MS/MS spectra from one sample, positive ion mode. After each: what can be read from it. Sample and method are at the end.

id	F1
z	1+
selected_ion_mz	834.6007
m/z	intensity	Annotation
86.061	9.3	C4H8NO+
87.933	1.9
184.073	66.7	C5H15NO4P+
207.998	100.0
341.305	2.1
481.931	1.9
519.493	1.8
596.004	1.9
627.535	11.2	C41H71O4+
649.514	12.9
651.533	6.9	C36H76O7P+
712.503	6.3
747.492	2.4
834.602	15.9	C48H85NO8P+ (precursor)
[M+H]+ of PC 40:6, C48H84NO8P (rule-based lipid annotation). It comes off at 765 s.

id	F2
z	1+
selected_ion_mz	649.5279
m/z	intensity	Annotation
97.026	1.8
145.057	2.0
184.073	100.0	C5H15NO4P+
211.895	41.0
211.908	15.2
211.916	9.4
211.924	6.7
211.940	3.4
211.949	2.8
272.816	2.0
294.825	1.8
308.776	2.0
369.015	1.9
561.667	2.3
Fragments are those of a sphingomyelin. Mass fits SM 30:0;O2, C35H73N2O6P, as [M+H]+. It comes off at 778 s.

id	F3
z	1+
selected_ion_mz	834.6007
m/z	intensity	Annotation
96.954	1.6
116.071	10.7	C5H10NO2+
184.073	100.0	C5H15NO4P+
197.859	2.1
248.163	1.7
248.819	1.7
296.100	2.3
323.353	1.6
563.143	1.6
563.356	1.9
576.505	10.3
701.890	1.7
712.507	2.2
834.598	13.4	C48H85NO8P+ (precursor)
Fragments are those of a phosphatidylcholine. Mass fits PC 40:6, C48H84NO8P, as [M+H]+. It comes off at 750 s.

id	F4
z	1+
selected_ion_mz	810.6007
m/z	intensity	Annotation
116.071	13.5	C5H10NO2+
184.073	100.0	C5H15NO4P+
185.077	1.0
236.030	13.7
508.374	1.6
550.492	3.1
712.804	3.2
792.590	8.8	C46H83NO7P+ (H2O lost)
810.595	3.3	C46H85NO8P+ (precursor)
phosphatidylcholine; PC 38:4; C46H84NO8P; [M+H]+. Only the total of carbons and double bonds is known. It comes off at 760 s.

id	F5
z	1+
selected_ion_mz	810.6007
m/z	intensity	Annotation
116.071	22.4	C5H10NO2+
184.073	100.0	C5H15NO4P+
222.013	1.5
236.029	29.8
508.374	2.6
550.489	5.6
597.486	1.3
709.474	2.6
712.719	1.7
792.589	8.2	C46H83NO7P+ (H2O lost)
810.601	3.9	C46H85NO8P+ (precursor)
PC 38:4, C46H84NO8P, [M+H]+; phosphatidylcholine by its class-specific fragments. It comes off at 757 s.

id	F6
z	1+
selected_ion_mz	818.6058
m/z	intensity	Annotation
184.073	100.0	C5H15NO4P+
506.796	5.2
524.808	38.2
646.785	4.5
712.592	6.9
720.455	4.6
Level 3: PC O-40:7 | C48H84NO7P | [M+H]+. It comes off at 759 s.

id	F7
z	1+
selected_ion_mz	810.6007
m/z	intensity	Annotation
116.071	83.2	C5H10NO2+
133.086	2.4
184.073	98.2	C5H15NO4P+
236.029	100.0
274.826	2.6
332.388	2.7
496.136	2.9
550.491	15.0
575.503	2.8
603.054	2.7
709.475	10.0
712.519	4.2
799.442	2.7
810.598	5.6	C46H85NO8P+ (precursor)
Lipid: PC 38:4 (C46H84NO8P, [M+H]+). Sum composition; the individual chains are not resolved. It comes off at 745 s.

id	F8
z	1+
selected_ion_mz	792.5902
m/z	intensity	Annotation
84.037	6.5
184.073	86.5	C5H15NO4P+
286.852	6.9
355.284	8.9	C21H39O4+
472.739	6.2
496.677	6.0
575.504	12.5	C37H67O4+
576.507	100.0
577.518	6.7	C37H69O4+
595.287	7.8
623.502	13.3	C34H72O7P+
637.537	25.4
712.836	10.5
712.897	11.0
Lipid: PC O-38:6 (C46H82NO7P, [M+H]+). It comes off at 754 s.

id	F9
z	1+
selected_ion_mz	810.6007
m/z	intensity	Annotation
116.071	84.3	C5H10NO2+
120.984	3.3
184.073	86.5	C5H15NO4P+
217.916	3.0
231.788	3.3
236.029	100.0
277.727	2.7
352.774	3.0
550.491	17.4
592.797	2.6
597.489	10.2	C39H65O4+
709.476	4.0
712.655	5.2
810.599	5.8	C46H85NO8P+ (precursor)
phosphatidylcholine; PC 38:4; C46H84NO8P; [M+H]+. Only the total of carbons and double bonds is known. It comes off at 748 s.

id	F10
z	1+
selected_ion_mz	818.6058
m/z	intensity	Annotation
81.883	3.4
165.903	3.1
184.073	100.0	C5H15NO4P+
211.890	27.4
211.904	58.9
211.915	14.8
211.924	11.6
211.932	13.8
211.941	10.2
211.949	6.5
524.805	5.1
529.570	3.0
602.521	4.1
818.596	5.5
Level 3: PC O-40:7 | C48H84NO7P | [M+H]+. It comes off at 751 s.

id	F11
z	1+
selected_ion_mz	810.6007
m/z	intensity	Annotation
184.073	100.0	C5H15NO4P+
185.077	14.2
186.078	6.6
207.998	7.8
211.891	20.4
211.905	16.7
211.914	6.1
211.922	2.4
211.930	2.6
211.938	2.6
262.051	7.4
647.714	1.4
691.908	1.3
810.598	30.7	C46H85NO8P+ (precursor)
PC 38:4, C46H84NO8P, [M+H]+; phosphatidylcholine by its class-specific fragments. It comes off at 777 s.

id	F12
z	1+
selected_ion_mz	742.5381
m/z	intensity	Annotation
55.972	3.9
56.961	3.6
146.863	3.4
170.058	29.8	C4H13NO4P+
184.074	26.8	C5H15NO4P+
249.225	3.4
374.155	4.2
489.203	3.6
573.488	100.0	C37H65O4+
609.264	3.9
712.597	14.5
Ion C41H77NO8P+, likely [M+H]+ of C41H76NO8P; structure open. Likely class: Glycerophospholipids. It comes off at 771 s.

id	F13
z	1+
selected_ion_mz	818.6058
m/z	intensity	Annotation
184.073	100.0	C5H15NO4P+
185.971	5.2
228.799	5.2
321.082	5.4
370.254	5.5	C27H32N+
470.831	5.5
506.795	7.2
524.806	54.2
575.501	8.5
580.076	5.4
580.887	5.3
582.573	5.7
622.785	5.0
712.510	17.8
Level 3: PC O-40:7 | C48H84NO7P | [M+H]+. Sum composition; the individual chains are not resolved. It comes off at 762 s.

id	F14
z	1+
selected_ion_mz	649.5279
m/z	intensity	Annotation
86.097	1.1
184.073	100.0	C5H15NO4P+
211.891	8.9
211.905	14.1
211.915	4.2
211.924	3.1
211.932	3.0
211.940	3.0
229.159	1.3
551.495	10.1
Level 3: SM 30:0;O2 | C35H73N2O6P | [M+H]+. It comes off at 755 s.

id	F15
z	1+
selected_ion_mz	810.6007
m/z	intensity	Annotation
116.071	36.8	C5H10NO2+
184.073	100.0	C5H15NO4P+
211.899	36.5
211.912	5.3
211.920	4.6
211.929	5.7
211.937	4.5
211.946	5.0
222.014	6.9
236.029	42.1
549.487	2.6
550.492	8.5
597.486	2.8
810.599	8.6	C46H85NO8P+ (precursor)
Fragments are those of a phosphatidylcholine. Mass fits PC 38:4, C46H84NO8P, as [M+H]+. Sum composition; the individual chains are not resolved. It comes off at 754 s.

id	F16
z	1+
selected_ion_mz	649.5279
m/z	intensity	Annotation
67.991	1.5
150.979	1.4
164.930	20.9
168.077	20.2
169.080	3.2
184.073	100.0	C5H15NO4P+
213.098	5.9
274.040	1.4
395.298	1.8
484.364	1.5
551.494	2.2
[M+H]+ of SM 30:0;O2, C35H73N2O6P (rule-based lipid annotation). Only the total of carbons and double bonds is known. It comes off at 764 s.

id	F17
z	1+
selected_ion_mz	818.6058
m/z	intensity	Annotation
184.073	100.0	C5H15NO4P+
213.958	4.7
342.308	17.1
524.805	32.5
575.503	8.4	C37H67O4+
628.534	7.3
629.541	61.1
635.349	4.8
672.281	4.5
678.595	4.9	C42H81NO3P+
712.511	17.3
741.886	4.2
795.302	6.4
813.046	5.3
[M+H]+ of PC O-40:7, C48H84NO7P (rule-based lipid annotation). It comes off at 765 s.

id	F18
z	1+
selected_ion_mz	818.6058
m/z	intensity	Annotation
62.088	2.7
80.991	3.5
93.123	3.2
124.043	2.9
184.073	100.0	C5H15NO4P+
337.695	3.4
410.906	2.9
459.170	2.9
502.296	4.3
524.574	3.5
524.806	29.1
712.650	6.5
758.282	3.3
[M+H]+ of PC O-40:7, C48H84NO7P (rule-based lipid annotation). It comes off at 756 s.

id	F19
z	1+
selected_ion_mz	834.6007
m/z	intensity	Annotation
116.071	17.2	C5H10NO2+
184.073	100.0	C5H15NO4P+
211.901	40.2
211.921	6.2
211.929	5.1
211.938	5.0
211.946	4.1
211.963	1.6
275.770	1.5
474.802	1.8
540.042	1.5
575.502	2.3
576.507	16.4
834.594	3.4	C48H85NO8P+ (precursor)
Level 3: PC 40:6 | C48H84NO8P | [M+H]+. It comes off at 747 s.

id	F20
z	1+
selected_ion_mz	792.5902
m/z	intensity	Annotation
114.968	5.2
123.035	5.3
184.073	85.9	C5H15NO4P+
187.918	5.1
355.284	26.2	C21H39O4+
381.302	10.1
429.805	5.1
529.089	5.4
575.504	22.9	C37H67O4+
576.506	100.0
577.516	10.7
623.501	11.0	C34H72O7P+
637.541	33.8
712.610	10.8
Lipid: PC O-38:6 (C46H82NO7P, [M+H]+). It comes off at 751 s.

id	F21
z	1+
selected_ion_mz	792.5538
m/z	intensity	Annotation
57.017	4.9
65.883	4.7
77.053	5.7
97.025	6.1
184.073	100.0	C5H15NO4P+
213.046	5.6
330.741	6.4
413.684	7.5
420.896	5.6
549.488	9.8	C35H65O4+
575.502	8.6	C37H67O4+
576.507	47.8
712.604	23.9
Composition C45H79NO8P+; not identified further. Likely class: Glycerophospholipids. It comes off at 758 s.

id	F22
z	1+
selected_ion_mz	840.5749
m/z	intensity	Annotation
341.305	7.6	C21H41O3+
577.520	1.5
578.522	10.6
579.526	7.5
580.528	16.7
651.534	100.0
Fragments are those of a phosphatidylglycerol (or its isomer BMP). Mass fits PG 40:6, C46H79O10P, as [M+NH4]+. It comes off at 747 s.

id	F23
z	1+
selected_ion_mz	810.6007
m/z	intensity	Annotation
89.115	1.2
184.073	100.0	C5H15NO4P+
185.077	16.2
186.078	5.8
207.998	5.2
236.029	1.1
261.116	1.1
262.051	1.5
389.657	1.1
417.738	1.2
550.491	3.7
706.856	1.1
712.769	2.8
810.599	31.0	C46H85NO8P+ (precursor)
Lipid: PC 38:4 (C46H84NO8P, [M+H]+). It comes off at 780 s.

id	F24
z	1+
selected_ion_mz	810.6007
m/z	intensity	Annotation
76.951	1.5
86.060	2.4
87.968	1.7
184.073	100.0	C5H15NO4P+
185.077	16.7
186.078	5.2
207.998	5.8
236.029	1.4
262.050	1.6
550.490	1.5
627.531	1.7
712.732	2.6
790.529	1.4
810.597	24.8	C46H85NO8P+ (precursor)
PC 38:4, C46H84NO8P, [M+H]+; phosphatidylcholine by its class-specific fragments. It comes off at 783 s.

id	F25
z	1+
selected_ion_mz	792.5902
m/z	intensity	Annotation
57.987	3.7
71.071	3.5
157.896	4.2
184.073	55.6	C5H15NO4P+
211.878	4.9
211.901	100.0
211.912	14.6
211.922	14.3
211.930	15.3
211.939	14.5
211.947	8.2
351.090	3.4
426.793	3.7
576.508	22.7
[M+H]+ of PC O-38:6, C46H82NO7P (rule-based lipid annotation). It comes off at 759 s.

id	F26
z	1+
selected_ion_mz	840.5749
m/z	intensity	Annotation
203.801	6.4
253.783	6.2
308.904	6.7
318.952	6.7
338.685	6.4
522.497	6.8
546.791	7.1
551.058	6.4
579.529	6.8
651.534	100.0
653.541	7.3
655.543	7.2	C39H76O5P+
713.125	11.5
742.447	46.0
[M+NH4]+ of PG 40:6, C46H79O10P (rule-based lipid annotation). It comes off at 770 s.

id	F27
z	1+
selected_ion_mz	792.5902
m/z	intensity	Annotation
74.939	5.4
107.864	5.3
184.073	100.0	C5H15NO4P+
251.014	5.7
321.184	5.2	C22H25O2+
337.038	6.1
549.487	8.2	C35H65O4+
575.503	8.3	C37H67O4+
576.508	64.5
594.925	6.4
600.949	6.7
637.539	9.6
712.751	11.1
712.815	7.8
ether phosphatidylcholine; PC O-38:6; C46H82NO7P; [M+H]+. It comes off at 757 s.

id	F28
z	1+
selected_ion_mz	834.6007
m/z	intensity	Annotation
86.061	12.1	C4H8NO+
184.073	100.0	C5H15NO4P+
207.999	15.5
378.757	2.3
444.800	2.5
513.765	3.0
562.192	2.4
651.533	12.3
712.472	9.7
834.602	28.5	C48H85NO8P+ (precursor)
Lipid: PC 40:6 (C48H84NO8P, [M+H]+). Only the total of carbons and double bonds is known. It comes off at 762 s.

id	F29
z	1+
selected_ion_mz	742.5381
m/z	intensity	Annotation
59.908	5.8
101.010	6.9
144.159	5.6
170.058	29.4	C4H13NO4P+
184.073	94.6	C5H15NO4P+
263.272	5.9
379.261	7.0	C19H40O5P+
573.487	100.0	C37H65O4+
712.552	23.8
732.552	8.6
Composition C41H77NO8P+; not identified further. Likely class: Glycerophospholipids. It comes off at 774 s.

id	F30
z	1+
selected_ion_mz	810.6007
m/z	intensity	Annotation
116.071	10.6	C5H10NO2+
184.073	100.0	C5H15NO4P+
185.077	2.7
207.998	6.7
227.882	1.9
228.207	1.7
235.276	1.6
236.029	9.4
262.052	2.0
299.075	1.6
550.490	2.6
712.645	2.1
712.710	3.6
810.602	11.6	C46H85NO8P+ (precursor)
PC 38:4, C46H84NO8P, [M+H]+; phosphatidylcholine by its class-specific fragments. Sum composition; the individual chains are not resolved. It comes off at 771 s.

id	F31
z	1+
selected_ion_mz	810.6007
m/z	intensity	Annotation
116.071	52.4	C5H10NO2+
125.828	2.6
184.073	100.0	C5H15NO4P+
214.004	2.5
222.013	4.5
236.029	67.6
270.837	2.5
336.691	2.4
363.334	2.7
550.492	11.3
597.481	3.0
640.247	2.7
712.614	10.2
810.598	5.3	C46H85NO8P+ (precursor)
[M+H]+ of PC 38:4, C46H84NO8P (rule-based lipid annotation). It comes off at 751 s.

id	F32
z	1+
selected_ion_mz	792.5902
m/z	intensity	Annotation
72.081	3.6
184.073	57.1	C5H15NO4P+
263.303	3.6
340.123	3.7
355.284	5.1	C21H39O4+
493.391	4.6
575.505	26.6	C37H67O4+
576.507	100.0
577.518	4.7	C37H69O4+
618.500	3.5
623.503	14.5
637.539	16.5
712.664	4.2
712.727	4.2
Lipid: PC O-38:6 (C46H82NO7P, [M+H]+). It comes off at 748 s.

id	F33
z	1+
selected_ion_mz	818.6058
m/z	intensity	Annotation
66.003	3.6
71.047	3.0
85.117	3.7
97.016	3.5
130.861	3.5
184.073	100.0	C5H15NO4P+
292.975	3.7
309.093	3.5
343.358	3.3
433.417	3.7
524.806	8.2
650.401	3.4
712.781	16.6
818.597	5.3	C48H85NO7P+ (precursor)
Level 3: PC O-40:7 | C48H84NO7P | [M+H]+. It comes off at 754 s.

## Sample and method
Source: Saccharomyces cerevisiae
Mass spectrometer: Q Exactive
Study design: Targeted lipidomics validation of LipidCreator transition lists in a yeast lipid matrix. Target lipids were spiked into Saccharomyces cerevisiae extract alongside decoy lipids to assess true and false identifications. No experimental group comparison is designed.
Material: yeast lipid extract spiked with target lipid standards
Method: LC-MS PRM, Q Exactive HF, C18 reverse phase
Study: MetaboLights MTBLS1376 - GNPS LipidCreator workbench to probe the lipidomic landscape - Targeted lipidomics analysis of S. cerevisiae to determine true and false identification
Accession: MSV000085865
